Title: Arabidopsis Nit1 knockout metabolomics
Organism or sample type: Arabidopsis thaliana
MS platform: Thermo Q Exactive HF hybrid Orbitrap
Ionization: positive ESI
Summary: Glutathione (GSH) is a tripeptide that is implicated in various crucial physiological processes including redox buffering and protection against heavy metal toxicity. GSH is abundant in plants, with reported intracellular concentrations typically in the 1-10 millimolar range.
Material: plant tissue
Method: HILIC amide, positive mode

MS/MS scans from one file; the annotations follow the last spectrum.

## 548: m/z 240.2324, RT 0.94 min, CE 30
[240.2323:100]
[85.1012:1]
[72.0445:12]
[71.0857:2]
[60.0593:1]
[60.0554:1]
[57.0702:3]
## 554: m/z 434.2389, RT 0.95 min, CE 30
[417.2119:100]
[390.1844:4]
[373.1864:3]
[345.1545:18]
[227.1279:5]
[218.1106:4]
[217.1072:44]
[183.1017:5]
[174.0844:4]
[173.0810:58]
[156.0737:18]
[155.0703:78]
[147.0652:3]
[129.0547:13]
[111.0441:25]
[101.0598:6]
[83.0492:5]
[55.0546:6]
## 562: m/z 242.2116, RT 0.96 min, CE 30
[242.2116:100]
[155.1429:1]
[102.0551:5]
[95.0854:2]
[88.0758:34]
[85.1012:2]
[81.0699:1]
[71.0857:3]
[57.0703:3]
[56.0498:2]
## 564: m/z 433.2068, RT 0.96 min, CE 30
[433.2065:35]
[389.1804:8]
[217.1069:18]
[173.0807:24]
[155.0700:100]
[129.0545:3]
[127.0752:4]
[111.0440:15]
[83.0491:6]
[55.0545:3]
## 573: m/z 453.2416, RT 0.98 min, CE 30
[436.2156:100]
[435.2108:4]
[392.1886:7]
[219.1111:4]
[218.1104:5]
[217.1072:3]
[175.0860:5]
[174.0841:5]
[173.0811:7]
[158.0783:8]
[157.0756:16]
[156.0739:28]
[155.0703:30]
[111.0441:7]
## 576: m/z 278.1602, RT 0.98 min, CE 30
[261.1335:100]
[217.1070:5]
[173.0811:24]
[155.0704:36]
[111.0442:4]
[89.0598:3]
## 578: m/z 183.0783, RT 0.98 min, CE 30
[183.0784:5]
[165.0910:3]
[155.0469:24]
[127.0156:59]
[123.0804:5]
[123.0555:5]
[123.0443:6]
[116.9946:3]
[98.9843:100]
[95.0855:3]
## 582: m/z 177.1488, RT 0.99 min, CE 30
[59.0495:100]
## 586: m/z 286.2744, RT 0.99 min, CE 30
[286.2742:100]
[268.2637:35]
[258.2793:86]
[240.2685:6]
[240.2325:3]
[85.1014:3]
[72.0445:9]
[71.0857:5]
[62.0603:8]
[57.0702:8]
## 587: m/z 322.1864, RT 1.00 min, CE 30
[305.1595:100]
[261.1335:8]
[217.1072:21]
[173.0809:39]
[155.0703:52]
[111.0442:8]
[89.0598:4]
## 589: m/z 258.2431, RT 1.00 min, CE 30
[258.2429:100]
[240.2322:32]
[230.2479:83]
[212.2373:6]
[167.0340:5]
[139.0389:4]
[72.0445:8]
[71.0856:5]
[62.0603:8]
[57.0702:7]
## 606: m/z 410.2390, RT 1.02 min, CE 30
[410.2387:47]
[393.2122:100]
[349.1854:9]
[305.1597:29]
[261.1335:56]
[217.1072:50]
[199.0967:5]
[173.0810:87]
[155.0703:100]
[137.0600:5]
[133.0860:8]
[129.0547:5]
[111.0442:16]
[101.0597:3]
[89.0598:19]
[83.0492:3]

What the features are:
548 (240.2324): Composition C15H30NO+; not identified further. Estimated probability 1.00.
Peaks: m/z 240.2323 C15H30NO+ precursor; m/z 85.1012 C6H13+; m/z 72.0445 C3H6NO+; m/z 71.0857 C5H11+; m/z 57.0702 C4H9+
554 (434.2389): Likely formula C20H32O9 ([M+NH4]+, ion C20H36NO9+). Estimated probability 0.98.
Candidates for C20H32O9 [M+NH4]+, with the chance of each: O=C1CCCCC(=O)OCCOCCOC(=O)CCCCC(=O)OCCCCO1 (in silico) (0.15); other (0.85)
Peaks: m/z 417.2119 C20H33O9+ (loss of NH3); m/z 345.1545 C16H25O8+ (loss of C4H11NO); m/z 227.1279 C12H19O4+; m/z 217.1072 C10H17O5+; m/z 183.1017 C10H15O3+; m/z 173.0810 C8H13O4+; m/z 155.0703 C8H11O3+; m/z 129.0547 C6H9O3+; m/z 111.0441 C6H7O2+; m/z 101.0598 C5H9O2+; m/z 83.0492 C5H7O+; m/z 55.0546 C4H7+
562 (242.2116): Composition C14H28NO2+; not identified further. Estimated probability 0.97.
Peaks: m/z 242.2116 C14H28NO2+ precursor; m/z 155.1429 C10H19O+ (loss of C4H9NO); m/z 102.0551 C4H8NO2+; m/z 95.0854 C7H11+; m/z 88.0758 C4H10NO+; m/z 85.1012 C6H13+; m/z 81.0699 C6H9+; m/z 71.0857 C5H11+; m/z 57.0703 C4H9+; m/z 56.0498 C3H6N+
564 (433.2068): Composition C20H33O10+; not identified further. Likely class: Carboxylic acids and derivatives. Estimated probability 0.94.
Peaks: m/z 433.2065 C20H33O10+ precursor; m/z 389.1804 C18H29O9+ (loss of C2H4O); m/z 217.1069 C10H17O5+; m/z 173.0807 C8H13O4+; m/z 155.0700 C8H11O3+; m/z 111.0440 C6H7O2+; m/z 83.0491 C5H7O+
573 (453.2416): Formula C21H30F2N6O3 ([M+H]+), rings plus double bonds: 9. No structure assigned.
Peaks: m/z 436.2156 C21H28F2N5O3+ (loss of NH3); m/z 392.1886 C19H24F2N5O2+ (loss of C2H7NO); m/z 218.1104 C9H14F2N3O+; m/z 175.0860 C10H11N2O+; m/z 174.0841 C7H10F2N3+; m/z 157.0756 C10H9N2+; m/z 156.0739 C9H10F2+•; m/z 155.0703 C8H11O3+; m/z 111.0441 C6H7O2+
576 (278.1602): Composition C12H24NO6+; not identified further.
Peaks: m/z 261.1335 C12H21O6+ (loss of NH3); m/z 217.1070 C10H17O5+ (loss of C2H7NO); m/z 173.0811 C8H13O4+
578 (183.0783): [M+H]+ of C6H15O4P: Triethyl phosphate, CCOP(=O)(OCC)OCC. Estimated probability 0.97.
Candidates for C6H15O4P [M+H]+, with the chance of each: Triethyl phosphate, CCOP(=O)(OCC)OCC (0.97); other (0.03)
Peaks: m/z 183.0784 C6H16O4P+ precursor; m/z 155.0469 C4H12O4P+ (loss of C2H4); m/z 127.0156 C2H8O4P+ (loss of C4H8); m/z 98.9843 H4O4P+ (loss of C6H12)
582 (177.1488): Likely formula C9H20O3 ([M+H]+, ion C9H21O3+). Likely class: Organooxygen compounds.
Peaks: m/z 59.0495 C3H7O+
586 (286.2744): Likely formula C17H35NO2 ([M+H]+, ion C17H36NO2+). Estimated probability 0.94.
Peaks: m/z 286.2742 C17H36NO2+ precursor; m/z 268.2637 C17H34NO+ (loss of H2O); m/z 258.2793 C16H36NO+ (loss of CO); m/z 240.2685 C16H34N+ (loss of CH2O2); m/z 240.2325 C15H30NO+ (loss of C2H6O); m/z 72.0445 C3H6NO+; m/z 71.0857 C5H11+; m/z 62.0603 C2H8NO+; m/z 57.0702 C4H9+
587 (322.1864): Composition C14H28NO7+; not identified further. Estimated probability 1.00.
Peaks: m/z 305.1595 C14H25O7+ (loss of NH3); m/z 261.1335 C12H21O6+ (loss of C2H7NO); m/z 217.1072 C10H17O5+; m/z 173.0809 C8H13O4+; m/z 155.0703 C8H11O3+; m/z 111.0442 C6H7O2+; m/z 89.0598 C4H9O2+
589 (258.2431): Likely formula C15H31NO2 ([M+H]+, ion C15H32NO2+). Likely class: Carboxylic acids and derivatives.
Candidates for C15H31NO2 [M+H]+, with the chance of each: CCCCCCCCCCCCN(C=O)CCO (in silico) (0.20); other (0.80)
Peaks: m/z 258.2429 C15H32NO2+ precursor; m/z 240.2322 C15H30NO+ (loss of H2O); m/z 230.2479 C14H32NO+ (loss of CO); m/z 212.2373 C14H30N+ (loss of CH2O2); m/z 72.0445 C3H6NO+; m/z 71.0856 C5H11+; m/z 62.0603 C2H8NO+; m/z 57.0702 C4H9+
606 (410.2390): Likely formula C18H32O9 ([M+NH4]+, ion C18H36NO9+). Estimated probability 0.88.
Candidates for C18H32O9 [M+NH4]+, with the chance of each: O=C1CCCCC(=O)OCCOCCOCCOCCOCCOCCO1 (in silico) (0.12); other (0.88)
Peaks: m/z 410.2387 C18H36NO9+ precursor; m/z 393.2122 C18H33O9+ (loss of NH3); m/z 349.1854 C16H29O8+ (loss of C2H7NO); m/z 305.1597 C14H25O7+; m/z 261.1335 C12H21O6+; m/z 217.1072 C10H17O5+; m/z 199.0967 C10H15O4+; m/z 173.0810 C8H13O4+; m/z 155.0703 C8H11O3+; m/z 137.0600 C8H9O2+; m/z 133.0860 C6H13O3+; m/z 129.0547 C6H9O3+; m/z 111.0442 C6H7O2+; m/z 89.0598 C4H9O2+
